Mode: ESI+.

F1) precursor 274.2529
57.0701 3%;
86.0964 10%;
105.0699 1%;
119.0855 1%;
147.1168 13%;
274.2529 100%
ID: Fenpropidin, CC(Cc1ccc(C(C)(C)C)cc1)CN1CCCCC1 or a close isomer (C19H31N, [M+H]+).
